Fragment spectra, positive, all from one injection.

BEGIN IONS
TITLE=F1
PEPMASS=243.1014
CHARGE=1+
69.0336 2
105.0337 100 C7H5O+
143.0857 4 C11H11+
169.1014 7 C13H13+ (C2H2O3 lost)
171.1170 10 C13H15+ (C2O3 lost)
173.0599 7 C11H9O2+ (C4H6O lost)
180.0632 8
187.1120 7 C13H15O+ (C2O2 lost)
197.0969 11 C14H13O+ (CH2O2 lost)
215.1068 29 C14H15O2+ (CO lost)
243.1020 10 C15H15O3+ precursor
END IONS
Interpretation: The ion is C15H15O3+. Retention time: 17.0 min.

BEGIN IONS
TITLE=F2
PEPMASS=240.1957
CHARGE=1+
57.0702 19 C4H9+
81.0702 17 C6H9+
85.0649 20 C5H9O+
93.0701 12 C7H9+
95.0857 20 C7H11+
97.0651 45 C6H9O+
107.0858 18 C8H11+
110.0967 10 C7H12N+
121.1013 23 C9H13+
124.1125 16 C8H14N+
138.1280 10 C9H16N+
163.1482 17 C12H19+ (C2H7NO2 lost)
177.1642 16 C13H21+ (CH5NO2 lost)
180.1751 100 C12H22N+ (C2H4O2 lost)
205.1592 10 C14H21O+ (H2O + NH3 lost)
223.1697 25 C14H23O2+ (NH3 lost)
226.1806 28 C13H24NO2+ (CH2 lost)
240.1957 23 C14H26NO2+ precursor
END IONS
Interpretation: The ion is C14H26NO2+. Retention time: 17.1 min.

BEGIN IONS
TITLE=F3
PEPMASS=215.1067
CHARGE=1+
81.0701 4 C6H9+
91.0544 11 C7H7+
93.0701 8 C7H9+
105.0337 54 C7H5O+
109.0651 5 C7H9O+
129.0701 13 C10H9+ (C4H6O2 lost)
137.0236 5
137.0599 6 C8H9O2+ (C6H6 lost)
141.0701 7 C11H9+ (C3H6O2 lost)
143.0858 32 C11H11+ (C3H4O2 lost)
154.0778 4
155.0705 69
169.1014 100 C13H13+ (CH2O2 lost)
171.1171 49 C13H15+ (CO2 lost)
179.0858 6 C14H11+ (2 H2O lost)
187.1120 34 C13H15O+ (CO lost)
197.0964 67 C14H13O+ (H2O lost)
215.1071 58 C14H15O2+ precursor
END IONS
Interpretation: The ion is C14H15O2+. May be an in-source fragment of F1. Retention time: 17.1 min.

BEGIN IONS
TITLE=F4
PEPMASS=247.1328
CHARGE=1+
105.0337 100 C7H5O+
131.0859 4
143.0859 5 C11H11+
145.1013 4
159.1170 5 C12H15+ (C3H4O3 lost)
169.1014 12 C13H13+ (C2H6O3 lost)
171.1170 10 C13H15+ (C2H4O3 lost)
173.0962 4 C12H13O+ (C3H6O2 lost)
173.1329 5 C13H17+ (C2H2O3 lost)
187.1121 21 C13H15O+ (C2H4O2 lost)
187.1483 5
197.0964 11 C14H13O+ (CH6O2 lost)
201.1278 7 C14H17O+ (CH2O2 lost)
201.1639 4
215.1069 15 C14H15O2+ (CH4O lost)
229.1226 8 C15H17O2+ (H2O lost)
229.1590 6
247.1321 82 C15H19O3+ precursor
END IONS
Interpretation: The ion is C15H19O3+. Retention time: 17.1 min.

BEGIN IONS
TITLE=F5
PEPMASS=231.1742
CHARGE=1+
69.0700 6 C5H9+
133.1014 7 C10H13+ (C6H10O lost)
145.1014 16 C11H13+ (C5H10O lost)
147.1170 6 C11H15+ (C5H8O lost)
157.1015 3 C12H13+ (C4H10O lost)
161.0963 54 C11H13O+ (C5H10 lost)
171.0807 3
171.1169 4 C13H15+ (C3H8O lost)
173.1328 3 C13H17+ (C3H6O lost)
175.1121 6 C12H15O+ (C4H8 lost)
185.1328 6 C14H17+ (C2H6O lost)
187.1485 3 C14H19+ (C2H4O lost)
189.0913 5
189.1277 5 C13H17O+ (C3H6 lost)
190.1355 2
213.1275 3
213.1640 7 C16H21+ (H2O lost)
231.1745 100 C16H23O+ precursor
END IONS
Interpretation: The ion is C16H23O+. Retention time: 17.1 min.

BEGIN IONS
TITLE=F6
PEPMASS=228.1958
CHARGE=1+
57.0701 25 C4H9+
60.0447 67 C2H6NO+
67.0543 21 C5H7+
69.0701 26 C5H9+
81.0699 41 C6H9+
83.0857 50 C6H11+
85.0650 17 C5H9O+
95.0857 100 C7H11+
97.1015 34 C7H13+
109.1014 77 C8H13+
111.0805 16 C7H11O+
119.0857 15 C9H11+
133.1013 25 C10H13+ (C3H13NO2 lost)
151.1485 15 C11H19+ (C2H7NO2 lost)
175.1484 62 C13H19+ (2 H2O + NH3 lost)
193.1590 22 C13H21O+ (H2O + NH3 lost)
210.1856 35 C13H24NO+ (H2O lost)
228.1963 16 C13H26NO2+ precursor
END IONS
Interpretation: The ion is C13H26NO2+. Retention time: 17.1 min.

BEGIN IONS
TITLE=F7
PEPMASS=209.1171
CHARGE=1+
91.0543 2
107.0857 10 C8H11+
117.0700 59 C9H9+ (C3H8O3 lost)
119.0857 10 C9H11+ (C3H6O3 lost)
121.0649 4 C8H9O+ (C4H8O2 lost)
135.0806 100 C9H11O+ (C3H6O2 lost)
145.0650 15 C10H9O+ (C2H8O2 lost)
149.0963 3
163.0755 56 C10H11O2+ (C2H6O lost)
181.0861 2
191.1068 22 C12H15O2+ (H2O lost)
209.1174 9 C12H17O3+ precursor
END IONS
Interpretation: The ion is C12H17O3+. Retention time: 17.2 min.

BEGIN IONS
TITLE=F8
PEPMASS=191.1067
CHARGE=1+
91.0544 5 C7H7+
105.0700 3
117.0700 100 C9H9+ (C3H6O2 lost)
118.0778 4
119.0857 19 C9H11+ (C3H4O2 lost)
131.0855 2
135.0806 7 C9H11O+ (C3H4O lost)
145.0650 37 C10H9O+ (C2H6O lost)
145.1012 3
163.0755 40 C10H11O2+ (C2H4 lost)
163.1114 2
173.0599 3
191.1068 64 C12H15O2+ precursor
END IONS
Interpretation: The ion is C12H15O2+. Retention time: 17.2 min.

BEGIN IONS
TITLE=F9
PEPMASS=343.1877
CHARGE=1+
55.0545 38 C4H7+
57.0702 100 C4H9+
59.0494 9 C3H7O+
83.0857 38 C6H11+
89.0598 10 C4H9O2+
98.9843 50 H4O4P+
101.0962 43 C6H13O+
124.9999 17 C2H6O4P+
143.0106 47 C2H8O5P+
187.0369 5 C4H12O6P+
199.0734 9 C6H16O5P+
243.0993 13 C8H20O6P+
271.1520 3
283.1700 6
297.1849 4
325.1424 4
325.1797 4 C14H30O6P+ (H2O lost)
325.2160 4
END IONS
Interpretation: C14H32O7P+; most likely C14H31O7P as [M+H]+. No structure assigned. Retention time: 17.2 min.
Candidates for C14H31O7P [M+H]+, with the chance of each: 30% bis(2-butoxyethyl) 2-hydroxyethyl phosphate, CCCCOCCOP(=O)(OCCO)OCCOCCCC; 11% CCCCOCCOCCOP(=O)(O)OCCOCCCC (in silico); 59% none of these

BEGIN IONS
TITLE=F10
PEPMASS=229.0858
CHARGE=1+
69.0336 13 C4H5O+
91.0544 5 C7H7+
105.0337 100 C7H5O+
123.0442 11 C7H7O2+
129.0700 15 C10H9+
131.0857 10 C10H11+ (C4H2O3 lost)
155.0857 65 C12H11+ (C2H2O3 lost)
157.1014 53 C12H13+ (C2O3 lost)
159.0443 67 C10H7O2+ (C4H6O lost)
159.0805 7 C11H11O+ (C3H2O2 lost)
173.0963 13 C12H13O+ (C2O2 lost)
173.1327 12
183.0807 47 C13H11O+ (CH2O2 lost)
183.1170 5
187.0755 5 C12H11O2+ (C2H2O lost)
201.0912 54 C13H13O2+ (CO lost)
201.1275 15
229.0862 38 C14H13O3+ precursor
END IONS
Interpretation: The ion is C14H13O3+. Retention time: 17.2 min.

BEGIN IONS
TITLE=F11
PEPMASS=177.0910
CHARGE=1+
93.0700 3
95.0858 2
107.0856 3
117.0700 100 C9H9+ (C2H4O2 lost)
119.0857 4 C9H11+ (C2H2O2 lost)
121.1013 6 C9H13+ (C2O2 lost)
131.0856 2
135.1169 3
145.0650 38 C10H9O+ (CH4O lost)
147.0806 3
149.0601 2
149.0963 11 C10H13O+ (CO lost)
159.1170 3
177.0912 80 C11H13O2+ precursor
END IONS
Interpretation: The ion is C11H13O2+. Retention time: 17.2 min.

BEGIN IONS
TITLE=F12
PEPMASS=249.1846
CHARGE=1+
59.0494 6 C3H7O+
69.0700 5 C5H9+
95.0857 4 C7H11+
119.0858 4 C9H11+
121.1014 4 C9H13+
133.1013 8 C10H13+
147.1170 7 C11H15+
161.0963 26 C11H13O+ (C5H12O lost)
165.1276 5 C11H17O+ (C5H8O lost)
173.1328 5 C13H17+ (C3H8O2 lost)
175.1120 7 C12H15O+ (C4H10O lost)
189.1276 7 C13H17O+ (C3H8O lost)
189.1640 11 C14H21+ (C2H4O2 lost)
191.1433 14 C13H19O+ (C3H6O lost)
207.1382 8 C13H19O2+ (C3H6 lost)
213.1641 7 C16H21+ (2 H2O lost)
231.1745 100 C16H23O+ (H2O lost)
249.1850 68 C16H25O2+ precursor
END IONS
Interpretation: C16H25O2+; most likely C16H24O2 as [M+H]+. No structure assigned. Retention time: 17.3 min.

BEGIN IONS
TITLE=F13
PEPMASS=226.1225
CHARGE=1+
91.0544 100 C7H7+
100.1123 7
101.1155 5
148.0758 8 C9H10NO+ (C6H6 lost)
180.1749 3
181.1013 9 C14H13+ (CH3NO lost)
226.1225 12 C15H16NO+ precursor
END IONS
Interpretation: The ion is C15H16NO+. Retention time: 17.3 min.

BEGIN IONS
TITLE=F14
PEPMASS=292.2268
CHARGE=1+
57.0702 32 C4H9+
81.0700 25 C6H9+
85.0649 33 C5H9O+
93.0701 19 C7H9+
107.0857 24 C8H11+
109.1014 20 C8H13+
133.1014 26 C10H13+
137.0963 100 C9H13O+
149.0962 21 C10H13O+
151.1120 19 C10H15O+
163.1120 39 C11H15O+
165.1277 19 C11H17O+
173.1328 28 C13H17+
177.1275 19 C12H17O+
191.1433 28 C13H19O+
257.1902 20 C18H25O+ (H2O + NH3 lost)
275.2007 95 C18H27O2+ (NH3 lost)
292.2271 34 C18H30NO2+ precursor
END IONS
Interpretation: Tentative composition C18H30NO2+. Retention time: 17.3 min.

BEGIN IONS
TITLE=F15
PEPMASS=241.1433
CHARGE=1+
93.0700 6 C7H9+
95.0857 4
107.0857 100 C8H11+
117.0701 8 C9H9+
121.0652 4
135.0806 89 C9H11O+
149.0599 6
153.0913 5 C9H13O2+ (C4H8O2 lost)
163.0756 75 C10H11O2+ (C3H10O2 lost)
167.1069 11 C10H15O2+ (C3H6O2 lost)
171.0806 3
181.1225 21 C11H17O2+ (C2H4O2 lost)
185.1327 10
191.1069 8 C12H15O2+ (CH6O2 lost)
195.1019 5 C11H15O3+ (C2H6O lost)
195.1170 5
209.1174 6 C12H17O3+ (CH4O lost)
213.1276 23
END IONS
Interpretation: C13H21O4+; most likely C13H20O4 as [M+H]+. No structure assigned. Retention time: 17.4 min.

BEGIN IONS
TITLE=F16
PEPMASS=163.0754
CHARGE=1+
79.0544 5 C6H7+ (C4H4O2 lost)
91.0543 3
93.0700 5 C7H9+ (C3H2O2 lost)
107.0857 16 C8H11+ (C2O2 lost)
117.0700 4 C9H9+ (CH2O2 lost)
121.1013 3
133.0286 6 C8H5O2+ (C2H6 lost)
135.0443 4 C8H7O2+ (C2H4 lost)
135.0806 100 C9H11O+ (CO lost)
163.0755 26 C10H11O2+ precursor
END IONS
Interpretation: The ion is C10H11O2+. Possibly an in-source product of F15. Retention time: 17.4 min.

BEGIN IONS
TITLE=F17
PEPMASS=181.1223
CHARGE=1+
79.0543 3
91.0543 3
93.0700 13 C7H9+ (C4H8O2 lost)
105.0701 6 C8H9+ (C3H8O2 lost)
107.0857 100 C8H11+ (C3H6O2 lost)
109.0650 2
109.1013 3
121.0649 24 C8H9O+ (C3H8O lost)
121.1013 2
125.0962 4 C8H13O+ (C3H4O lost)
135.0806 19 C9H11O+ (C2H6O lost)
149.0235 54
149.0599 11
153.0912 7 C9H13O2+ (C2H4 lost)
163.0391 32
181.1224 7 C11H17O2+ precursor
END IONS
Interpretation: The ion is C11H17O2+. Retention time: 17.4 min.

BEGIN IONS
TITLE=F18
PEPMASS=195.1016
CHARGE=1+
93.0700 23 C7H9+
95.0857 5 C7H11+
105.0701 5 C8H9+ (C3H6O3 lost)
107.0856 4 C8H11+ (C3H4O3 lost)
111.0805 2
117.0700 5 C9H9+ (C2H6O3 lost)
121.0649 100 C8H9O+ (C3H6O2 lost)
123.0805 2
135.0806 37 C9H11O+ (C2H4O2 lost)
138.0664 4
139.0755 6 C8H11O2+ (C3H4O lost)
149.0599 31 C9H9O2+ (C2H6O lost)
163.0392 6
163.0755 9 C10H11O2+ (CH4O lost)
167.0705 5 C9H11O3+ (C2H4 lost)
177.0913 3
181.0711 3
195.1016 12 C11H15O3+ precursor
END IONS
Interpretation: The ion is C11H15O3+. Retention time: 17.4 min.

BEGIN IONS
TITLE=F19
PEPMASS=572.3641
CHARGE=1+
57.0338 2
59.0494 69 C3H7O+
73.0285 2
89.0598 3
103.0755 18 C5H11O2+
117.0548 11 C5H9O3+
117.0911 8 C6H13O2+
131.0704 100 C6H11O3+
189.1123 2
END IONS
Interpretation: C26H54NO12+; most likely C26H50O12 as [M+NH4]+. No structure assigned. Retention time: 17.4 min.

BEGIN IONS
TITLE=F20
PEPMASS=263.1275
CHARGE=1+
69.0336 11 C4H5O+
131.0857 44 C10H11+
147.1171 14 C11H15+
157.0650 14 C11H9O+
157.1014 13 C12H13+
159.0806 55 C11H11O+
175.0756 74 C11H11O2+ (C4H8O2 lost)
175.1120 38 C12H15O+ (C3H4O3 lost)
185.0964 9 C13H13O+ (C2H6O3 lost)
189.0911 12 C12H13O2+ (C3H6O2 lost)
199.1123 10 C14H15O+ (CH2O2 + H2O lost)
203.1069 100 C13H15O2+ (C2H4O2 lost)
203.1431 9
217.1225 44 C14H17O2+ (CH2O2 lost)
231.1019 13 C14H15O3+ (CH4O lost)
245.1173 13 C15H17O3+ (H2O lost)
245.1537 9
263.1271 26 C15H19O4+ precursor
END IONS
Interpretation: C15H19O4+; most likely C15H18O4 as [M+H]+. No structure assigned. Retention time: 17.4 min.

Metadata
MS platform: Q Exactive HF
Study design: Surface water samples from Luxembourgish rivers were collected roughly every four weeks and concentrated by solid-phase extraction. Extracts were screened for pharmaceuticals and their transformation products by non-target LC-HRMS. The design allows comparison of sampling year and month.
Method: LC-HRMS Q Exactive HF, positive mode
Extract: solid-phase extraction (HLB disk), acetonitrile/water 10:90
Material: river surface water
Setting: river, Luxembourg monitoring
Data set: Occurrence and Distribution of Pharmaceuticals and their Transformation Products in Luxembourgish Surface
